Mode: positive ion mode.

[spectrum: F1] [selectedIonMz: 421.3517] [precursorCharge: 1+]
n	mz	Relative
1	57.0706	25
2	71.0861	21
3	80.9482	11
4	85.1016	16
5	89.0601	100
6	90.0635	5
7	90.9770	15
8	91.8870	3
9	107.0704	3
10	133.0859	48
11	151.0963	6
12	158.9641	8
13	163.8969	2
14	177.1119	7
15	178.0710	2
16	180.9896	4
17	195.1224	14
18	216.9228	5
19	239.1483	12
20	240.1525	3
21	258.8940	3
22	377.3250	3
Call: Ion C23H49O6+, likely [M+H]+ of C23H48O6; structure open. Confidence 0.98. Observed at 6.3 min.
Peak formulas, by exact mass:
- 57.0706 C4H9+
- 71.0861 C5H11+
- 85.1016 C6H13+
- 151.0963 C6H15O4+
- 195.1224 C8H19O5+
- 239.1483 C10H23O6+
Possible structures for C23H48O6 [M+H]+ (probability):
- 0.48 2-[2-[2-[2-(2-tridecoxyethoxy)ethoxy]ethoxy]ethoxy]ethanol, CCCCCCCCCCCCCOCCOCCOCCOCCOCCO
- 0.52 other

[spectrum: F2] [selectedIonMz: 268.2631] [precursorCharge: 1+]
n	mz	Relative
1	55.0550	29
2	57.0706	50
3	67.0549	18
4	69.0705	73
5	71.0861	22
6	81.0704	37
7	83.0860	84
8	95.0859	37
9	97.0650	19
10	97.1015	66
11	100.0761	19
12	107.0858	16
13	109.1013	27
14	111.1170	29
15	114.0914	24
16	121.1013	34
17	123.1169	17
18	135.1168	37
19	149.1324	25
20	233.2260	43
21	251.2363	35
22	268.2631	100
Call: Ion formula C17H34NO+; adduct and structure open. Confidence 1.00. Observed at 6.3 min.
Peak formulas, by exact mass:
- 55.0550 C4H7+
- 57.0706 C4H9+
- 67.0549 C5H7+
- 69.0705 C5H9+
- 71.0861 C5H11+
- 81.0704 C6H9+
- 83.0860 C6H11+
- 95.0859 C7H11+
- 97.0650 C6H9O+
- 97.1015 C7H13+
- 100.0761 C5H10NO+
- 107.0858 C8H11+
- 109.1013 C8H13+
- 111.1170 C8H15+
- 114.0914 C6H12NO+
- 121.1013 C9H13+
- 123.1169 C9H15+
- 135.1168 C10H15+
- 233.2260 C17H29+
- 268.2631 precursor

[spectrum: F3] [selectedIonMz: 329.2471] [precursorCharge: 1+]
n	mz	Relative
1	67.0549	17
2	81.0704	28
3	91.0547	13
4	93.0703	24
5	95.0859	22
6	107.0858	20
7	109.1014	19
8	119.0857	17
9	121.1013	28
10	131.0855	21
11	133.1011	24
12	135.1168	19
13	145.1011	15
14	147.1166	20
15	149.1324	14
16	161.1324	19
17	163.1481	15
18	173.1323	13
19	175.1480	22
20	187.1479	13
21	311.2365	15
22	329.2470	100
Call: Ion formula C22H33O2+; adduct and structure open. Confidence 1.00. Observed at 6.5 min.
Peak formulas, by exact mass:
- 67.0549 C5H7+
- 81.0704 C6H9+
- 91.0547 C7H7+
- 93.0703 C7H9+
- 95.0859 C7H11+
- 107.0858 C8H11+
- 109.1014 C8H13+
- 119.0857 C9H11+
- 121.1013 C9H13+
- 131.0855 C10H11+
- 133.1011 C10H13+
- 135.1168 C10H15+
- 145.1011 C11H13+
- 147.1166 C11H15+
- 149.1324 C11H17+
- 161.1324 C12H17+
- 163.1481 C12H19+
- 173.1323 C13H17+
- 175.1480 C13H19+
- 187.1479 C14H19+
- 311.2365 C22H31O+
- 329.2470 precursor

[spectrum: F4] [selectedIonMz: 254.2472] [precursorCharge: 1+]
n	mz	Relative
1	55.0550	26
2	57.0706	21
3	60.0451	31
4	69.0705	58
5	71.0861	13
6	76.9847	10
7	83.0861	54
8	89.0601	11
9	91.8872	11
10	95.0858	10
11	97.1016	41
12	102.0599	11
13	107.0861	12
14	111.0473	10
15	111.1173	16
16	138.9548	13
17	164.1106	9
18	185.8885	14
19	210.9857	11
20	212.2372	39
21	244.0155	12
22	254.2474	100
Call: Ion formula C16H32NO+; adduct and structure open. Confidence 1.00. Observed at 6.6 min.
Peak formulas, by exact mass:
- 55.0550 C4H7+
- 57.0706 C4H9+
- 60.0451 C2H6NO+
- 69.0705 C5H9+
- 71.0861 C5H11+
- 83.0861 C6H11+
- 95.0858 C7H11+
- 97.1016 C7H13+
- 107.0861 C8H11+
- 111.1173 C8H15+
- 212.2372 C14H30N+
- 254.2474 precursor
Possible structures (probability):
- 0.17 N-[(Z)-tetradec-9-enyl]acetamide, CCCCC=CCCCCCCCCNC(C)=O as [M+H]+
- 0.11 N-(3-hydroxytetradecan-2-yl)acetamide, CCCCCCCCCCCC(O)C(C)NC(C)=O as [M+H-H2O]+
- 0.72 other

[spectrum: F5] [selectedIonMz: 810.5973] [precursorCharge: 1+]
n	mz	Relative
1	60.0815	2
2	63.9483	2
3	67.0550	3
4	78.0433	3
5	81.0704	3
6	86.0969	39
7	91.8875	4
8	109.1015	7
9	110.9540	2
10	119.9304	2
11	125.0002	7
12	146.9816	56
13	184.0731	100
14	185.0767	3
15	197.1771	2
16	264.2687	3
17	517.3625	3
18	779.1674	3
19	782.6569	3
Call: Ion C46H85NO8P+, likely [M+H]+ of C46H84NO8P; structure open. Confidence 0.91. Observed at 7.0 min.
Peak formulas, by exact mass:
- 86.0969 C5H12N+
- 109.1015 C8H13+
- 125.0002 C2H6O4P+
- 184.0731 C5H15NO4P+

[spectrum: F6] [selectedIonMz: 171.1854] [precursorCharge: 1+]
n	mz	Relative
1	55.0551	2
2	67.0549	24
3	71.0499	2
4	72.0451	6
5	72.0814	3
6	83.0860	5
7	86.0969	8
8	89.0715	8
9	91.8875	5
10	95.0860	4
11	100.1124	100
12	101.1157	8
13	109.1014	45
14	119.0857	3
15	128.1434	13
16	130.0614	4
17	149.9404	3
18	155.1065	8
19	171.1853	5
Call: Ion C10H23N2+, likely [M+H]+ of C10H22N2; structure open. Confidence 0.91. Observed at 7.0 min.
Peak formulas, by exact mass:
- 67.0549 C5H7+
- 83.0860 C6H11+
- 86.0969 C5H12N+
- 100.1124 C6H14N+
- 128.1434 C8H18N+
- 171.1853 precursor

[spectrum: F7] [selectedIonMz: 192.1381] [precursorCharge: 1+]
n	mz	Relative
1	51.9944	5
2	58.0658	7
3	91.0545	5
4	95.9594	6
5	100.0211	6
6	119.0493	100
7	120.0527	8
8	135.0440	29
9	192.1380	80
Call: Ion formula C12H18NO+; adduct and structure open. Confidence 1.00. Observed at 7.1 min.
Peak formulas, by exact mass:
- 58.0658 C3H8N+
- 91.0545 C7H7+
- 119.0493 C8H7O+
- 192.1380 precursor

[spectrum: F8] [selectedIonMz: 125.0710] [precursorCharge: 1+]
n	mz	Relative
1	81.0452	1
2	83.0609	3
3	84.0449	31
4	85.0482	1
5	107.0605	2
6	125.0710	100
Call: Ion formula C6H9N2O+; adduct and structure open. Confidence 1.00. Observed at 7.6 min.
Peak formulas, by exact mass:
- 83.0609 C4H7N2+
- 84.0449 C4H6NO+
- 107.0605 C6H7N2+
- 125.0710 precursor

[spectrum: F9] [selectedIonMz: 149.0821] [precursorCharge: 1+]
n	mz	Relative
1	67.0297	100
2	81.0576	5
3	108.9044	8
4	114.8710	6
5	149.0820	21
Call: Ion C7H9N4+, likely [M+H]+ of C7H8N4; structure open. Confidence 0.91. Observed at 8.1 min.
Peak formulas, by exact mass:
- 67.0297 C3H3N2+
- 149.0820 precursor
Possible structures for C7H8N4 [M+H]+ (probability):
- 0.05 2-prop-2-ynylpyrimidine-4,6-diamine, C#CCc1nc(N)cc(N)n1
- 0.04 4-amino-2-ethylpyrimidine-5-carbonitrile, CCc1ncc(C#N)c(N)n1
- 0.03 3,4-dimethylpyrazolo[5,1-c][1,2,4]triazine, Cc1nnc2ccnn2c1C
- 0.88 other

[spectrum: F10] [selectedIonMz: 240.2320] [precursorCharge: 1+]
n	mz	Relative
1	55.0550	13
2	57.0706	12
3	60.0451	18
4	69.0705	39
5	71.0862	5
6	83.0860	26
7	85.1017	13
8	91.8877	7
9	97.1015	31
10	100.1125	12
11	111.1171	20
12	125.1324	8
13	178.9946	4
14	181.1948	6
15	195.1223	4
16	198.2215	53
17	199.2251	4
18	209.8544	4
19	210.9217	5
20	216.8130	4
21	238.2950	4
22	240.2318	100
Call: Ion formula C15H30NO+; adduct and structure open. Confidence 1.00. Observed at 8.2 min.
Peak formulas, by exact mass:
- 55.0550 C4H7+
- 57.0706 C4H9+
- 60.0451 C2H6NO+
- 69.0705 C5H9+
- 71.0862 C5H11+
- 83.0860 C6H11+
- 85.1017 C6H13+
- 97.1015 C7H13+
- 100.1125 C6H14N+
- 111.1171 C8H15+
- 125.1324 C9H17+
- 181.1948 C13H25+
- 198.2215 C13H28N+
- 240.2318 precursor

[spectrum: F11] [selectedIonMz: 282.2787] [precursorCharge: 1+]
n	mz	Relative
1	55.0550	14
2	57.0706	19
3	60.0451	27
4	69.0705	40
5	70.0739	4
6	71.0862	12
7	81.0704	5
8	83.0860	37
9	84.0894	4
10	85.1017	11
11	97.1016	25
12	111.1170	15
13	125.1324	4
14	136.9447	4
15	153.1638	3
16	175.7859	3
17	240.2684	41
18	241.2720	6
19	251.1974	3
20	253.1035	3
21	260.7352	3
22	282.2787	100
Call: Ion formula C18H36NO+; adduct and structure open. Confidence 1.00. Observed at 8.2 min.
Peak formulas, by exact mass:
- 55.0550 C4H7+
- 57.0706 C4H9+
- 60.0451 C2H6NO+
- 69.0705 C5H9+
- 71.0862 C5H11+
- 81.0704 C6H9+
- 83.0860 C6H11+
- 85.1017 C6H13+
- 97.1016 C7H13+
- 111.1170 C8H15+
- 125.1324 C9H17+
- 153.1638 C11H21+
- 240.2684 C16H34N+
- 282.2787 precursor
Possible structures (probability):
- 0.27 N-[(E)-hexadec-2-enyl]acetamide, CCCCCCCCCCCCCC=CCNC(C)=O as [M+H]+
- 0.08 N-[(2S,3R)-3-hydroxyhexadecan-2-yl]acetamide, CCCCCCCCCCCCCC(O)C(C)NC(C)=O as [M+H-H2O]+
- 0.65 other

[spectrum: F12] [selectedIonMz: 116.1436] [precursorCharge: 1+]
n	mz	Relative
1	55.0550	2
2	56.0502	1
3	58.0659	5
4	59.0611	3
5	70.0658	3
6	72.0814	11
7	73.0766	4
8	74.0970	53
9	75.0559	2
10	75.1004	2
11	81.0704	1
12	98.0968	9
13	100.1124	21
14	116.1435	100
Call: Ion C7H18N+, likely [M+H]+ of C7H17N; structure open. Confidence 0.96. Observed at 8.2 min.
Peak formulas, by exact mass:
- 58.0659 C3H8N+
- 72.0814 C4H10N+
- 74.0970 C4H12N+
- 100.1124 C6H14N+
- 116.1435 precursor
Possible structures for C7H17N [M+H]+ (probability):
- 0.10 N,N-diethylpropan-2-amine, CCN(CC)C(C)C
- 0.06 CCCN(CC)CC
- 0.84 other

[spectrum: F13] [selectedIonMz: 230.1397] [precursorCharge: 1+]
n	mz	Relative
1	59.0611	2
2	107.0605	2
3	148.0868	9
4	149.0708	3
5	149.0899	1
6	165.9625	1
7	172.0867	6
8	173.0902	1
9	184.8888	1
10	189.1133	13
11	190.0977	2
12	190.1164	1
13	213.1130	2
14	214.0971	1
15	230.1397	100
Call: Ion formula C12H16N5+; adduct and structure open. Confidence 0.94. Observed at 8.2 min.
Peak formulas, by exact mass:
- 59.0611 C2H7N2+
- 107.0605 C6H7N2+
- 148.0868 C8H10N3+
- 149.0708 C6H7N5+•
- 172.0867 C10H10N3+
- 189.1133 C10H13N4+
- 213.1130 C12H13N4+
- 230.1397 precursor

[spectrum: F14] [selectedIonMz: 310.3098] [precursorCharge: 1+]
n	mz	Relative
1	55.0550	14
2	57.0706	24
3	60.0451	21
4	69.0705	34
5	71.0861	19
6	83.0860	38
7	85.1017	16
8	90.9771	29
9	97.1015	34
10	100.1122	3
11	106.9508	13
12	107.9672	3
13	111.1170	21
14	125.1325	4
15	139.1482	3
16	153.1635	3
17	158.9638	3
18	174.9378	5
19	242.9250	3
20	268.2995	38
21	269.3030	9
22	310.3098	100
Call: Ion formula C20H40NO+; adduct and structure open. Confidence 1.00. Observed at 8.2 min.
Peak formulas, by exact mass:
- 55.0550 C4H7+
- 57.0706 C4H9+
- 60.0451 C2H6NO+
- 69.0705 C5H9+
- 71.0861 C5H11+
- 83.0860 C6H11+
- 85.1017 C6H13+
- 97.1015 C7H13+
- 100.1122 C6H14N+
- 111.1170 C8H15+
- 125.1325 C9H17+
- 139.1482 C10H19+
- 153.1635 C11H21+
- 268.2995 C18H38N+
- 310.3098 precursor
Possible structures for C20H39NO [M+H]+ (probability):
- 0.30 N-[(Z)-octadec-9-enyl]acetamide, CCCCCCCCC=CCCCCCCCCNC(C)=O
- 0.70 other

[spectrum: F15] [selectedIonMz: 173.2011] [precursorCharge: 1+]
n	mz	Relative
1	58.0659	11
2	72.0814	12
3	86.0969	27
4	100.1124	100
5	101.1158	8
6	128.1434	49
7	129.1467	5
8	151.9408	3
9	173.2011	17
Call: Ion C10H25N2+, likely [M+H]+ of C10H24N2; structure open. Confidence 0.99. Observed at 8.2 min.
Peak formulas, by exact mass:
- 58.0659 C3H8N+
- 72.0814 C4H10N+
- 86.0969 C5H12N+
- 100.1124 C6H14N+
- 128.1434 C8H18N+
- 173.2011 precursor
Possible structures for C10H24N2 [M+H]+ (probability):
- 0.11 1-N,1-N,3-N-triethylbutane-1,3-diamine, CCNC(C)CCN(CC)CC
- 0.89 other

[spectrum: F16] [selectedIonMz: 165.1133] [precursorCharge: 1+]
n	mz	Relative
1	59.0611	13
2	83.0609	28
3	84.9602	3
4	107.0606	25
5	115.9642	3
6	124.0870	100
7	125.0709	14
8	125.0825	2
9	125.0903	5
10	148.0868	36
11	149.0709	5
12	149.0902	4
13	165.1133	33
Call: Ion formula C8H13N4+; adduct and structure open. Confidence 1.00. Observed at 8.3 min.
Peak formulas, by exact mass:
- 59.0611 C2H7N2+
- 83.0609 C4H7N2+
- 107.0606 C6H7N2+
- 124.0870 C6H10N3+
- 148.0868 C8H10N3+
- 165.1133 precursor

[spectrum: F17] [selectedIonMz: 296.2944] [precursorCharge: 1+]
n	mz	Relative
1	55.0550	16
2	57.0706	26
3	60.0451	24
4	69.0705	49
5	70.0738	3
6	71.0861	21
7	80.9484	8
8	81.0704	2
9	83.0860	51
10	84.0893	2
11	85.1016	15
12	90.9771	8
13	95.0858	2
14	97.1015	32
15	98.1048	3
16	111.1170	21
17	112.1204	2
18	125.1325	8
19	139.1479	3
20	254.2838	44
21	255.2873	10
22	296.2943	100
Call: Ion formula C19H38NO+; adduct and structure open. Confidence 1.00. Observed at 8.3 min.
Peak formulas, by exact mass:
- 55.0550 C4H7+
- 57.0706 C4H9+
- 60.0451 C2H6NO+
- 69.0705 C5H9+
- 71.0861 C5H11+
- 81.0704 C6H9+
- 83.0860 C6H11+
- 85.1016 C6H13+
- 95.0858 C7H11+
- 97.1015 C7H13+
- 111.1170 C8H15+
- 125.1325 C9H17+
- 139.1479 C10H19+
- 254.2838 C17H36N+
- 296.2943 precursor

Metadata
Source: Homo sapiens
Acquired on: Q Exactive
Study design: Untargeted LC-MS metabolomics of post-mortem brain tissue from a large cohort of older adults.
Material: brain tissue
Data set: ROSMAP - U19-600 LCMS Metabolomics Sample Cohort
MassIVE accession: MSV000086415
